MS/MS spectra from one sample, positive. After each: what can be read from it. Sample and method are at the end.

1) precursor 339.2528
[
• 93.0682  71
• 103.0571  42
• 119.0893  27
• 121.0645  293 C8H9O+
• 122.0680  60
• 133.0879  88
• 139.0740  41
• 147.0797  96 C10H11O+
• 165.0906  477 C10H13O2+
• 166.0932  103
• 183.0991  26
• 209.1191  88
• 227.1280  999 C12H19O4+
• 228.1326  85
• 229.1264  34
• 233.1859  55
]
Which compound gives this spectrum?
Ion formula C20H35O4+; adduct and structure open. This ion alone may not settle the call. Observed at 5.6 min.

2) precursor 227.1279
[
• 91.0538  104 C7H7+
• 93.0699  42 C7H9+
• 103.0548  152 C8H7+
• 119.0463  40
• 119.0827  66
• 121.0645  999 C8H9O+
• 122.0684  180
• 139.0751  65 C8H11O2+ loss of C4H8O2
• 147.0828  54
• 165.0914  334 C10H13O2+ loss of C2H6O2
• 220.1217  38
]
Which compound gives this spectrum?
Ion formula C12H19O4+; adduct and structure open. Observed at 5.5 min.

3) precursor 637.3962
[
• 98.0586  36
• 118.0638  36
• 121.0994  55
• 123.1189  39
• 126.0542  35 C6H8NO2+
• 134.0969  404 C9H12N+
• 135.1005  34
• 183.1502  234 C10H19N2O+
• 211.1431  98 C11H19N2O2+
• 220.1684  254 C14H22NO+
• 229.1540  167 C11H21N2O3+
• 238.1808  46 C14H24NO2+
• 372.2262  49 C21H30N3O3+
• 376.2641  37 C26H34NO+
• 409.2461  35
• 448.3152  83 C25H42N3O4+
• 476.3077  42 C33H38N3+
• 637.3954  999 C36H53N4O6+ (precursor)
]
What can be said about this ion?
Ion formula C36H53N4O6+; adduct and structure open. This ion alone may not settle the call. Observed at 5.4 min.

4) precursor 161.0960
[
• 103.0543  169 C8H7+ loss of C3H6O
• 105.0692  187 C8H9+ loss of C3H4O
• 115.0531  70 C9H7+ loss of C2H6O
• 117.0693  165 C9H9+ loss of C2H4O
• 118.0760  61
• 121.0647  323 C8H9O+ loss of C3H4
• 128.0619  147 C10H8+•
• 129.0668  76
• 131.0502  260
• 132.0567  58 C9H8O+•
• 132.0890  59
• 133.0994  97
• 144.0584  70
• 145.0644  159 C10H9O+ loss of CH4
• 146.0719  324 C10H10O+•
• 155.0623  60
• 159.0824  67
• 161.0950  999 C11H13O+ (precursor)
]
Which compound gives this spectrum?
Ion formula C11H13O+; adduct and structure open. Observed at 5.8 min.

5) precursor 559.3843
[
• 121.0648  225 C8H9O+
• 131.0699  88 C6H11O3+
• 133.0868  193 C6H13O3+
• 147.0798  113 C10H11O+
• 164.1073  108
• 165.0902  199 C10H13O2+
• 167.1086  84
• 177.1127  438 C8H17O4+
• 209.1158  105 C12H17O3+
• 233.1905  284 C16H25O+
• 235.1305  150
• 277.2154  320 C18H29O2+
• 321.2437  146 C20H33O3+
• 347.2208  104
• 432.2394  193
• 447.2578  421 C22H39O9+
• 448.2595  171
• 559.3829  999 C30H55O9+ (precursor)
]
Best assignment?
Ion C30H55O9+, likely [M+H]+ of C30H54O9; structure open. Observed at 5.4 min.
Chance of each structure for C30H54O9 [M+H]+: Anapoe-X-114, CC(C)(C)CC(C)(C)c1ccc(OCCOCCOCCOCCOCCOCCOCCOCCO)cc1: 46%; none of these: 54%

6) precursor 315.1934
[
• 105.0709  32 C8H9+
• 119.0850  76 C9H11+
• 131.0849  27 C10H11+
• 133.1002  71 C10H13+
• 134.0968  80
• 145.1021  41 C11H13+
• 149.0588  52 C9H9O2+
• 159.1157  37 C12H15+
• 161.1309  39
• 173.1316  35 C13H17+
• 183.1154  29
• 211.1499  48
• 213.1659  28
• 257.1854  29
• 275.1992  314
• 276.2050  39
• 297.1819  279 C18H26NaO2+ loss of H2O
• 315.1927  999 C18H28NaO3+ (precursor)
]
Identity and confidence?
Ion C18H28NaO3+, likely [M+Na]+ of C18H28O3; structure open. Observed at 4.3 min.

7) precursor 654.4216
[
• 134.0966  410 C9H12N+
• 135.0977  61
• 183.1470  164
• 211.1425  104
• 220.1344  54 C13H18NO2+
• 220.1690  170 C14H22NO+
• 221.1361  49
• 229.1545  206 C11H21N2O3+
• 238.1806  65 C14H24NO2+
• 259.1458  58
• 266.1757  51 C15H24NO3+
• 376.2593  90 C21H34N3O3+
• 448.3159  220 C25H42N3O4+
• 449.3178  109
• 476.3125  57
• 637.3954  999 C36H53N4O6+ loss of NH3
• 638.3987  465
• 639.4003  127
]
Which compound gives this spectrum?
Ion C36H56N5O6+, likely [M+NH4]+ of C36H52N4O6; structure open. Observed at 5.4 min.
Chance of each structure for C36H52N4O6 [M+NH4]+: C#CCCCC1OC(=O)C(C(C)CC)NC(=O)C2CCCN2C(=O)C(Cc2ccccc2)N(C)C(=O)C(C(C)C)NC(=O)C1(C)C (in silico): 11%; none of these: 89%

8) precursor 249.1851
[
• 105.0682  15
• 119.0851  25 C9H11+
• 133.1010  14
• 137.0607  74 C8H9O2+
• 141.0914  15
• 147.1171  21 C11H15+
• 173.1355  25
• 175.1118  31 C12H15O+ loss of C4H10O
• 193.1226  445 C12H17O2+ loss of C4H8
• 194.1259  66
• 195.1319  16
• 231.1739  34 C16H23O+ loss of H2O
• 249.1848  999 C16H25O2+ (precursor)
]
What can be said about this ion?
Ion formula C16H25O2+; adduct and structure open. Observed at 5.3 min.

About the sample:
Organism: Cyanobacteria
MS platform: maXis
Study: Cyanobacteria Plate 32 33 34
